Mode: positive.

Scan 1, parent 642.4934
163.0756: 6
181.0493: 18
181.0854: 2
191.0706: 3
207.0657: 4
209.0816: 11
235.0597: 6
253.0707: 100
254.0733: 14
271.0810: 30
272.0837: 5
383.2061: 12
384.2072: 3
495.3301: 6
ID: Likely formula C36H64O8 ([M+NH4]+, ion C36H68NO8+). Confidence 0.95. RT = 15.2 min.
Peaks: m/z 163.0756 C10H11O2+; m/z 181.0493 C9H9O4+; m/z 207.0657 C11H11O4+; m/z 209.0816 C11H13O4+; m/z 235.0597 C12H11O5+; m/z 253.0707 C12H13O6+; m/z 271.0810 C12H15O7+

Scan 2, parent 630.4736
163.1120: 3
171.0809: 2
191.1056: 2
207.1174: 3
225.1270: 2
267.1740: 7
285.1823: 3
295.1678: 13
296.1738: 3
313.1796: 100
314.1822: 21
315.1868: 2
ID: Likely formula C38H60O6 ([M+NH4]+, ion C38H64NO6+). Confidence 0.99. RT = 15.2 min.
Peaks: m/z 267.1740 C19H23O+; m/z 295.1678 C20H23O2+; m/z 313.1796 C20H25O3+

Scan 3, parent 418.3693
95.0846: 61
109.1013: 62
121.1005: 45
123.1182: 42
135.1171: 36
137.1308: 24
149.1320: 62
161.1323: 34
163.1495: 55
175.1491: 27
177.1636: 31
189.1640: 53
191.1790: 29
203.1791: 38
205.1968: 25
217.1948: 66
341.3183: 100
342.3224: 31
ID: Likely formula C27H44O2 ([M+NH4]+, ion C27H48NO2+). Confidence 0.94. RT = 15.2 min.
Peaks: m/z 95.0846 C7H11+; m/z 109.1013 C8H13+; m/z 121.1005 C9H13+; m/z 123.1182 C9H15+; m/z 135.1171 C10H15+; m/z 137.1308 C10H17+; m/z 149.1320 C11H17+; m/z 161.1323 C12H17+; m/z 163.1495 C12H19+; m/z 175.1491 C13H19+; m/z 177.1636 C13H21+; m/z 189.1640 C14H21+; m/z 191.1790 C14H23+; m/z 203.1791 C15H23+; m/z 205.1968 C15H25+; m/z 217.1948 C16H25+; m/z 341.3183 C25H41+ loss of C2H7NO2

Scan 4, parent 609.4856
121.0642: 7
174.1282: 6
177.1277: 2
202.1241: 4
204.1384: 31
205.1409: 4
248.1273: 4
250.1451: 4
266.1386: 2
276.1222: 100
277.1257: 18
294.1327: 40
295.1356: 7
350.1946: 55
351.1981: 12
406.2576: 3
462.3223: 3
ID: Unknown. RT = 15.5 min

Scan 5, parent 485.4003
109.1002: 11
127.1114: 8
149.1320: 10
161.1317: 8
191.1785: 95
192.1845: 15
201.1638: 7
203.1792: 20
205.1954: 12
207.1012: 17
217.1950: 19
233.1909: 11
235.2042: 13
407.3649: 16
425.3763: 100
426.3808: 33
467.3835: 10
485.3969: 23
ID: Likely formula C32H52O3 ([M+H]+, ion C32H53O3+). Confidence 0.99. RT = 15.7 min.
Peaks: m/z 109.1002 C8H13+; m/z 127.1114 C8H15O+; m/z 149.1320 C11H17+; m/z 161.1317 C12H17+; m/z 191.1785 C14H23+; m/z 201.1638 C15H21+; m/z 203.1792 C15H23+; m/z 205.1954 C15H25+; m/z 207.1012 C12H15O3+; m/z 217.1950 C16H25+; m/z 233.1909 C16H25O+; m/z 235.2042 C16H27O+; m/z 407.3649 C30H47+ loss of C2H6O3; m/z 425.3763 C30H49O+ loss of C2H4O2; m/z 467.3835 C32H51O2+ loss of H2O; m/z 485.3969 precursor

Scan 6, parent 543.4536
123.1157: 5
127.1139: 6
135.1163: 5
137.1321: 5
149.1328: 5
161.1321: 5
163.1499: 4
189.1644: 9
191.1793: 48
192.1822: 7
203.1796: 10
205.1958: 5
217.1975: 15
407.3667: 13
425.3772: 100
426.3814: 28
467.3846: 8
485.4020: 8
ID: Ion formula C34H59N2O3+; adduct and structure open. Another ion of the same compound would help confirm this. Confidence 0.95. RT = 15.7 min.
Peaks: m/z 123.1157 C9H15+; m/z 135.1163 C10H15+; m/z 137.1321 C10H17+; m/z 149.1328 C11H17+; m/z 161.1321 C12H17+; m/z 189.1644 C14H21+; m/z 191.1793 C14H23+; m/z 203.1796 C15H23+; m/z 205.1958 C15H25+; m/z 467.3846 C32H51O2+ loss of C2H8N2O; m/z 485.4020 C32H53O3+ loss of C2H6N2

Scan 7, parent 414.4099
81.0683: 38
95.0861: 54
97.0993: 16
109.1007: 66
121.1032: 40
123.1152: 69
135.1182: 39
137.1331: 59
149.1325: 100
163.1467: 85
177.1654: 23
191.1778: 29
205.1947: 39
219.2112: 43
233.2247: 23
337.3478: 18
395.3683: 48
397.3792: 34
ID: Ion formula C29H52N+; adduct and structure open. Confidence 0.99. RT = 15.9 min.
Peaks: m/z 81.0683 C6H9+; m/z 95.0861 C7H11+; m/z 97.0993 C7H13+; m/z 109.1007 C8H13+; m/z 123.1152 C9H15+; m/z 135.1182 C10H15+; m/z 137.1331 C10H17+; m/z 149.1325 C11H17+; m/z 163.1467 C12H19+; m/z 177.1654 C13H21+; m/z 191.1778 C14H23+; m/z 205.1947 C15H25+; m/z 219.2112 C16H27+; m/z 233.2247 C17H29+; m/z 397.3792 C29H49+ loss of NH3

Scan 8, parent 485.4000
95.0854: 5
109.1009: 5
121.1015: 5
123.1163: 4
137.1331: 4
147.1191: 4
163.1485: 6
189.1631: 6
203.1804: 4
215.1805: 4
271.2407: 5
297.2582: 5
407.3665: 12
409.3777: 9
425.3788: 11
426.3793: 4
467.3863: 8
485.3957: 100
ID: Likely formula C32H52O3 ([M+H]+, ion C32H53O3+). Confidence 0.71. RT = 16.2 min.
Peaks: m/z 95.0854 C7H11+; m/z 109.1009 C8H13+; m/z 121.1015 C9H13+; m/z 123.1163 C9H15+; m/z 137.1331 C10H17+; m/z 163.1485 C12H19+; m/z 189.1631 C14H21+; m/z 203.1804 C15H23+; m/z 215.1805 C16H23+; m/z 271.2407 C20H31+; m/z 297.2582 C22H33+; m/z 407.3665 C30H47+ loss of C2H6O3; m/z 409.3777 C30H49+ loss of C2H4O3; m/z 425.3788 C30H49O+ loss of C2H4O2; m/z 467.3863 C32H51O2+ loss of H2O; m/z 485.3957 precursor

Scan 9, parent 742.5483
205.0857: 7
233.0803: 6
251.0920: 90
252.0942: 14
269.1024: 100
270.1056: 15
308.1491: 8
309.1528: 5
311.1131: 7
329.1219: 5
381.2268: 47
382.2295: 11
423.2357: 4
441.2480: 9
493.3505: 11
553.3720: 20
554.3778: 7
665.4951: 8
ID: Not annotated. RT = 17.0 min

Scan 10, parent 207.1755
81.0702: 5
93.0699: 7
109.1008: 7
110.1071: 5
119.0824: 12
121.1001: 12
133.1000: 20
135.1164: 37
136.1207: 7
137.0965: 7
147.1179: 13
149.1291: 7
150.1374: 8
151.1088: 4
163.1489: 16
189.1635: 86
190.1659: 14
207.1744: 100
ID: Ion formula C14H23O+; adduct and structure open. Confidence 1.00. RT = 17.0 min.
Peaks: m/z 81.0702 C6H9+; m/z 93.0699 C7H9+; m/z 109.1008 C8H13+ loss of C6H10O; m/z 121.1001 C9H13+ loss of C5H10O; m/z 133.1000 C10H13+ loss of C4H10O; m/z 135.1164 C10H15+ loss of C4H8O; m/z 137.0965 C9H13O+ loss of C5H10; m/z 147.1179 C11H15+ loss of C3H8O; m/z 163.1489 C12H19+ loss of C2H4O; m/z 189.1635 C14H21+ loss of H2O; m/z 207.1744 precursor

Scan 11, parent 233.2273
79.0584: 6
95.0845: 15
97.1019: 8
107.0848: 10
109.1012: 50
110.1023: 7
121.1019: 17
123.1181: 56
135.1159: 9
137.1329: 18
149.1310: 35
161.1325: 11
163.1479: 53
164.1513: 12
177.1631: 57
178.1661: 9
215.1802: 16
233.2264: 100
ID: Ion formula C17H29+; adduct and structure open. Confidence 1.00. RT = 17.0 min.
Peaks: m/z 95.0845 C7H11+; m/z 97.1019 C7H13+; m/z 107.0848 C8H11+; m/z 109.1012 C8H13+; m/z 121.1019 C9H13+; m/z 123.1181 C9H15+; m/z 135.1159 C10H15+ loss of C7H14; m/z 137.1329 C10H17+ loss of C7H12; m/z 149.1310 C11H17+ loss of C6H12; m/z 161.1325 C12H17+ loss of C5H12; m/z 163.1479 C12H19+ loss of C5H10; m/z 177.1631 C13H21+ loss of C4H8; m/z 233.2264 precursor

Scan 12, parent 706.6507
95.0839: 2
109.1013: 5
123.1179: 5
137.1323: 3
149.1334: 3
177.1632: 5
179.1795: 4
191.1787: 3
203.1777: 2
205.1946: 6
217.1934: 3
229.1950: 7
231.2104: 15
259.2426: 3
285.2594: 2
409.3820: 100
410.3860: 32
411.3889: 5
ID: Likely formula C48H80O2 ([M+NH4]+, ion C48H84NO2+). Confidence 0.98. RT = 17.1 min.
Structure candidates for C48H80O2 [M+NH4]+, most likely first: CCCCCC=CCC=CCCCCCCCC(=O)OC1CCC2(C)C3=C(CCC2C1(C)C)C1(C)CCC(C(C)CCC=C(C)C)C1(C)CC3: 0.36; C=C(C)C1CCC2(C)CCC3(C)C(CCC4C5(C)CCC(OC(=O)CC=CCCCCCCCC=CCCCCC)C(C)(C)C5CCC43C)C12: 0.10; something else: 0.54
Peaks: m/z 109.1013 C8H13+; m/z 123.1179 C9H15+; m/z 177.1632 C13H21+; m/z 205.1946 C15H25+; m/z 229.1950 C17H25+; m/z 231.2104 C17H27+; m/z 409.3820 C30H49+

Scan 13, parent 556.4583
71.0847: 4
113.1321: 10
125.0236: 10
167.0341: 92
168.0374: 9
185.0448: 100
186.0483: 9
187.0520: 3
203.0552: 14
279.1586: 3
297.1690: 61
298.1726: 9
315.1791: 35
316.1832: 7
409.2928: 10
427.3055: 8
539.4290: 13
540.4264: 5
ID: Likely formula C32H58O6 ([M+NH4]+, ion C32H62NO6+). Confidence 0.99. RT = 17.2 min.
Peaks: m/z 71.0847 C5H11+; m/z 113.1321 C8H17+; m/z 125.0236 C6H5O3+; m/z 167.0341 C8H7O4+; m/z 185.0448 C8H9O5+; m/z 203.0552 C8H11O6+; m/z 297.1690 C16H25O5+; m/z 315.1791 C16H27O6+; m/z 427.3055 C24H43O6+; m/z 539.4290 C32H59O6+ loss of NH3; m/z 540.4264 C31H58NO6+ loss of CH4

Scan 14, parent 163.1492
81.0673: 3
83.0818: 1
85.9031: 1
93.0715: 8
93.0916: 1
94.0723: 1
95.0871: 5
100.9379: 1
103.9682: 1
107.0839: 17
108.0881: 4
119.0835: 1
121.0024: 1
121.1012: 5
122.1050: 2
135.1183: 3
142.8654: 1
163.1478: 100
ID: Ion formula C12H19+; adduct and structure open. Confidence 0.91. RT = 17.3 min.
Peaks: m/z 93.0715 C7H9+ loss of C5H10; m/z 95.0871 C7H11+ loss of C5H8; m/z 107.0839 C8H11+ loss of C4H8; m/z 119.0835 C9H11+ loss of C3H8; m/z 121.1012 C9H13+ loss of C3H6; m/z 135.1183 C10H15+ loss of C2H4; m/z 163.1478 precursor

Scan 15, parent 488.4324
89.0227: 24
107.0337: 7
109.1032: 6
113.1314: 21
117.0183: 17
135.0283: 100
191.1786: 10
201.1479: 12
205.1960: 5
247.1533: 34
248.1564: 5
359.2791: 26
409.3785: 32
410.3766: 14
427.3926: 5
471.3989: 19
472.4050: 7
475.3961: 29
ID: Likely formula C28H54O5 ([M+NH4]+, ion C28H58NO5+). Confidence 0.91. RT = 17.3 min.
Peaks: m/z 89.0227 C3H5O3+; m/z 107.0337 C3H7O4+; m/z 113.1314 C8H17+; m/z 117.0183 C4H5O4+; m/z 135.0283 C4H7O5+; m/z 191.1786 C14H23+; m/z 201.1479 C11H21O3+; m/z 205.1960 C15H25+; m/z 247.1533 C12H23O5+; m/z 359.2791 C20H39O5+; m/z 471.3989 C28H55O5+ loss of NH3

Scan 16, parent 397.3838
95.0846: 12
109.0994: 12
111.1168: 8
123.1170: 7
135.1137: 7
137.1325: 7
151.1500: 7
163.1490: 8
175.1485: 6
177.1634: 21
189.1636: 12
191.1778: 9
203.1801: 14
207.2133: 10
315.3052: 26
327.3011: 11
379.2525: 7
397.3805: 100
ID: Ion formula C29H49+; adduct and structure open. Confidence 0.97. RT = 17.3 min.
Peaks: m/z 95.0846 C7H11+; m/z 109.0994 C8H13+; m/z 111.1168 C8H15+; m/z 123.1170 C9H15+; m/z 137.1325 C10H17+; m/z 163.1490 C12H19+; m/z 175.1485 C13H19+; m/z 177.1634 C13H21+; m/z 189.1636 C14H21+; m/z 191.1778 C14H23+; m/z 203.1801 C15H23+; m/z 315.3052 C23H39+ loss of C6H10; m/z 327.3011 C24H39+ loss of C5H10; m/z 397.3805 precursor

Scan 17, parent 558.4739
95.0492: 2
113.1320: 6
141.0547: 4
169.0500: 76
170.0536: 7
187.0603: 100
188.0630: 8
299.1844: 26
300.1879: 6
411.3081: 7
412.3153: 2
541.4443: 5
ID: Likely formula C32H60O6 ([M+NH4]+, ion C32H64NO6+). Class: Fatty Acyls. Confidence 0.99. RT = 17.3 min.
Peaks: m/z 113.1320 C8H17+; m/z 169.0500 C8H9O4+; m/z 187.0603 C8H11O5+; m/z 299.1844 C16H27O5+; m/z 541.4443 C32H61O6+ loss of NH3

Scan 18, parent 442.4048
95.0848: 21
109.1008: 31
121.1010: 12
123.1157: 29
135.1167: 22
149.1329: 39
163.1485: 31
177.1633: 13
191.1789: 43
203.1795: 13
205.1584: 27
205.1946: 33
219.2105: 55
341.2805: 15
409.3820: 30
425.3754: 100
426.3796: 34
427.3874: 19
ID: Likely formula C30H48O ([M+NH4]+, ion C30H52NO+). Confidence 0.92. RT = 17.4 min.
Peaks: m/z 95.0848 C7H11+; m/z 109.1008 C8H13+; m/z 121.1010 C9H13+; m/z 123.1157 C9H15+; m/z 135.1167 C10H15+; m/z 149.1329 C11H17+; m/z 163.1485 C12H19+; m/z 177.1633 C13H21+; m/z 191.1789 C14H23+; m/z 203.1795 C15H23+; m/z 205.1584 C14H21O+; m/z 205.1946 C15H25+; m/z 219.2105 C16H27+; m/z 341.2805 C24H37O+; m/z 425.3754 C30H49O+ loss of NH3

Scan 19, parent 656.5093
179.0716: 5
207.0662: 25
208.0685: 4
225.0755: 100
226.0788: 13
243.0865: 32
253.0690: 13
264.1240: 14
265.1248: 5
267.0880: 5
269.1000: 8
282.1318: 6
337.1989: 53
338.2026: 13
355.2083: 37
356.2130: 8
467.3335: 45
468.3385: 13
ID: Likely formula C37H66O8 ([M+NH4]+, ion C37H70NO8+). Class: Carboxylic acids and derivatives. Confidence 0.94. RT = 17.6 min.
Peaks: m/z 179.0716 C10H11O3+; m/z 207.0662 C11H11O4+; m/z 225.0755 C11H13O5+; m/z 243.0865 C11H15O6+; m/z 253.0690 C12H13O6+; m/z 264.1240 C14H18NO4+; m/z 269.1000 C13H17O6+; m/z 282.1318 C14H20NO5+; m/z 337.1989 C19H29O5+; m/z 467.3335 C27H47O6+

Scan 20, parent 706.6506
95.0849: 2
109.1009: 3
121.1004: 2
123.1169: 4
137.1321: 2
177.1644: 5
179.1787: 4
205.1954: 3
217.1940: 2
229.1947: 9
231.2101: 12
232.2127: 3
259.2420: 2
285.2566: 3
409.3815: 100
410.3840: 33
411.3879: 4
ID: Likely formula C48H80O2 ([M+NH4]+, ion C48H84NO2+). Confidence 0.97. RT = 17.6 min.
Structure candidates for C48H80O2 [M+NH4]+, most likely first: CCCCCC=CCC=CCCCCCCCC(=O)OC1CCC2(C)C3=C(CCC2C1(C)C)C1(C)CCC(C(C)CCC=C(C)C)C1(C)CC3: 0.36; C=C(C)C1CCC2(C)CCC3(C)C(CCC4C5(C)CCC(OC(=O)CC=CCCCCCCCC=CCCCCC)C(C)(C)C5CCC43C)C12: 0.10; something else: 0.54
Peaks: m/z 177.1644 C13H21+; m/z 229.1947 C17H25+; m/z 231.2101 C17H27+; m/z 409.3815 C30H49+

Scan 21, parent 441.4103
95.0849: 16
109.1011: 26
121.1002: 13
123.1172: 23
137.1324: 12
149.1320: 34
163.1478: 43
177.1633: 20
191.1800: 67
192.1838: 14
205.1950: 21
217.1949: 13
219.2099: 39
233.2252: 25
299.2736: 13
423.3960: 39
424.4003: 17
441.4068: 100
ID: Best ion formula, uncertain: C31H53O+. Confidence 0.61. RT = 17.8 min.
Peaks: m/z 95.0849 C7H11+; m/z 109.1011 C8H13+; m/z 121.1002 C9H13+; m/z 123.1172 C9H15+; m/z 137.1324 C10H17+; m/z 149.1320 C11H17+; m/z 163.1478 C12H19+; m/z 177.1633 C13H21+; m/z 191.1800 C14H23+; m/z 205.1950 C15H25+; m/z 217.1949 C16H25+; m/z 219.2099 C16H27+; m/z 233.2252 C17H29+; m/z 299.2736 C22H35+; m/z 423.3960 C31H51+ loss of H2O; m/z 441.4068 precursor

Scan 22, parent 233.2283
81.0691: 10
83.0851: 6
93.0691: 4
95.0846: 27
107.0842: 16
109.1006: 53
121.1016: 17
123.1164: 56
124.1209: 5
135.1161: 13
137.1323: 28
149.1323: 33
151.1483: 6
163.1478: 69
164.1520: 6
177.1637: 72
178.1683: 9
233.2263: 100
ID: Ion formula C17H29+; adduct and structure open. Confidence 1.00. RT = 17.9 min.
Peaks: m/z 81.0691 C6H9+; m/z 83.0851 C6H11+; m/z 93.0691 C7H9+; m/z 95.0846 C7H11+; m/z 107.0842 C8H11+; m/z 109.1006 C8H13+; m/z 121.1016 C9H13+; m/z 123.1164 C9H15+; m/z 135.1161 C10H15+ loss of C7H14; m/z 137.1323 C10H17+ loss of C7H12; m/z 149.1323 C11H17+ loss of C6H12; m/z 151.1483 C11H19+ loss of C6H10; m/z 163.1478 C12H19+ loss of C5H10; m/z 177.1637 C13H21+ loss of C4H8; m/z 233.2263 precursor

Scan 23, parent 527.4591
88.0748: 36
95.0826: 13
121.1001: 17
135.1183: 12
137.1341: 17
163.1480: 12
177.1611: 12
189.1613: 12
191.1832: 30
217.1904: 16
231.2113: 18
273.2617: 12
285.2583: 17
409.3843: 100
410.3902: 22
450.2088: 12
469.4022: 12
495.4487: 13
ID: Ion formula C34H59N2O2+; adduct and structure open. Another ion of the same compound would help confirm this. Confidence 0.97. RT = 18.0 min.
Peaks: m/z 88.0748 C4H10NO+; m/z 121.1001 C9H13+; m/z 135.1183 C10H15+; m/z 137.1341 C10H17+; m/z 163.1480 C12H19+; m/z 177.1611 C8H21N2O2+; m/z 217.1904 C11H25N2O2+; m/z 231.2113 C17H27+; m/z 285.2583 C21H33+; m/z 409.3843 C30H49+; m/z 469.4022 C32H53O2+ loss of C2H6N2

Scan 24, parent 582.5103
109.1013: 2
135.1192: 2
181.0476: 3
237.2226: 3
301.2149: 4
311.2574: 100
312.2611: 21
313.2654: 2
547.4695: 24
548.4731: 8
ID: [M+NH4]+ of DG 16:1_16:1, C35H64O5 (rule-based lipid annotation). RT = 18.5 min.
Peaks: m/z 311.2574 C19H35O3+; m/z 547.4695 C35H63O4+ loss of H2O + NH3

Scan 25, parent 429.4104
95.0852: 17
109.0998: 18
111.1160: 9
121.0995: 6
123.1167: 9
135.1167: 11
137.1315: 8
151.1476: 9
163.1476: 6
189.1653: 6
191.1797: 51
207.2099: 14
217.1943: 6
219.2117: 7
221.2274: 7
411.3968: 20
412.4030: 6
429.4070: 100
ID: Ion formula C30H53O+; adduct and structure open. Confidence 1.00. RT = 18.7 min.
Peaks: m/z 95.0852 C7H11+; m/z 109.0998 C8H13+; m/z 111.1160 C8H15+; m/z 121.0995 C9H13+; m/z 123.1167 C9H15+; m/z 135.1167 C10H15+; m/z 137.1315 C10H17+; m/z 151.1476 C11H19+; m/z 163.1476 C12H19+; m/z 189.1653 C14H21+; m/z 191.1797 C14H23+; m/z 207.2099 C15H27+; m/z 217.1943 C16H25+; m/z 219.2117 C16H27+; m/z 221.2274 C16H29+; m/z 411.3968 C30H51+ loss of H2O; m/z 429.4070 precursor

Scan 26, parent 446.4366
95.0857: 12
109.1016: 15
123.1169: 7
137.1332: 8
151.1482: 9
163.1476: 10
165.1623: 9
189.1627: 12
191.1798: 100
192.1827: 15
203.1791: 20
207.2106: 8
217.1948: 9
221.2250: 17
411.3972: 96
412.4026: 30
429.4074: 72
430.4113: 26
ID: Likely formula C30H52O ([M+NH4]+, ion C30H56NO+). Confidence 0.96. RT = 18.7 min.
Peaks: m/z 95.0857 C7H11+; m/z 109.1016 C8H13+; m/z 123.1169 C9H15+; m/z 137.1332 C10H17+; m/z 151.1482 C11H19+; m/z 163.1476 C12H19+; m/z 165.1623 C12H21+; m/z 189.1627 C14H21+; m/z 191.1798 C14H23+; m/z 203.1791 C15H23+; m/z 207.2106 C15H27+; m/z 217.1948 C16H25+; m/z 221.2250 C16H29+; m/z 411.3972 C30H51+ loss of H2O + NH3; m/z 429.4074 C30H53O+ loss of NH3

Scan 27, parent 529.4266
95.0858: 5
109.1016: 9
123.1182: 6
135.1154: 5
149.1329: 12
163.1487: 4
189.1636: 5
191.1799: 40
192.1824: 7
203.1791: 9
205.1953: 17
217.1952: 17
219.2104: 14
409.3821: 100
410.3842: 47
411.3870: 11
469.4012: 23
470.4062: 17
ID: Ion formula C34H57O4+; adduct and structure open. Confidence 0.93. RT = 18.9 min.
Peaks: m/z 95.0858 C7H11+; m/z 109.1016 C8H13+; m/z 123.1182 C9H15+; m/z 135.1154 C10H15+; m/z 149.1329 C11H17+; m/z 163.1487 C12H19+; m/z 189.1636 C14H21+; m/z 191.1799 C14H23+; m/z 203.1791 C15H23+; m/z 205.1953 C15H25+; m/z 217.1952 C16H25+; m/z 219.2104 C16H27+; m/z 409.3821 C30H49+; m/z 469.4012 C32H53O2+ loss of C2H4O2

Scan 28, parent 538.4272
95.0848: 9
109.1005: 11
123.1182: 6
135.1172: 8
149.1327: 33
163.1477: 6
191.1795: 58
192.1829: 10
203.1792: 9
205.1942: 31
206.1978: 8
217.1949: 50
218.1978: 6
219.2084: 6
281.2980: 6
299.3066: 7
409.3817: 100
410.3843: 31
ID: Likely formula C35H52O3 ([M+NH4]+, ion C35H56NO3+). Confidence 0.93. RT = 19.0 min.
Peaks: m/z 95.0848 C7H11+; m/z 109.1005 C8H13+; m/z 123.1182 C9H15+; m/z 135.1172 C10H15+; m/z 149.1327 C11H17+; m/z 163.1477 C12H19+; m/z 191.1795 C14H23+; m/z 203.1792 C15H23+; m/z 205.1942 C15H25+; m/z 217.1949 C16H25+; m/z 219.2084 C16H27+; m/z 409.3817 C30H49+

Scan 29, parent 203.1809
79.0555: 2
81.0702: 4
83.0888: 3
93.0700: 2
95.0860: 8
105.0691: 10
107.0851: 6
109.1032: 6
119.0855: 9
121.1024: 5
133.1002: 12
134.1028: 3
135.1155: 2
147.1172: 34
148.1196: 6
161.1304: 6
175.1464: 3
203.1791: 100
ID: Ion formula C15H23+; adduct and structure open. Confidence 1.00. RT = 19.1 min.
Peaks: m/z 79.0555 C6H7+; m/z 81.0702 C6H9+; m/z 93.0700 C7H9+; m/z 95.0860 C7H11+; m/z 105.0691 C8H9+ loss of C7H14; m/z 107.0851 C8H11+ loss of C7H12; m/z 119.0855 C9H11+ loss of C6H12; m/z 121.1024 C9H13+ loss of C6H10; m/z 133.1002 C10H13+ loss of C5H10; m/z 135.1155 C10H15+ loss of C5H8; m/z 147.1172 C11H15+ loss of C4H8; m/z 161.1304 C12H17+ loss of C3H6; m/z 175.1464 C13H19+ loss of C2H4; m/z 203.1791 precursor

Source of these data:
Sample origin: Euphorbia weberbaueri
Acquired on: Maxis II q-TOF
Study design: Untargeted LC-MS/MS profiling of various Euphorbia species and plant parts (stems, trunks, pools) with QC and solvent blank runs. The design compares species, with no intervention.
Preparation in this study: Plant extracts analysed on a Maxis II q-TOF with MS2 acquisition; solvent blanks and pooled QC injections interspersed.
Data set: Various plant parts
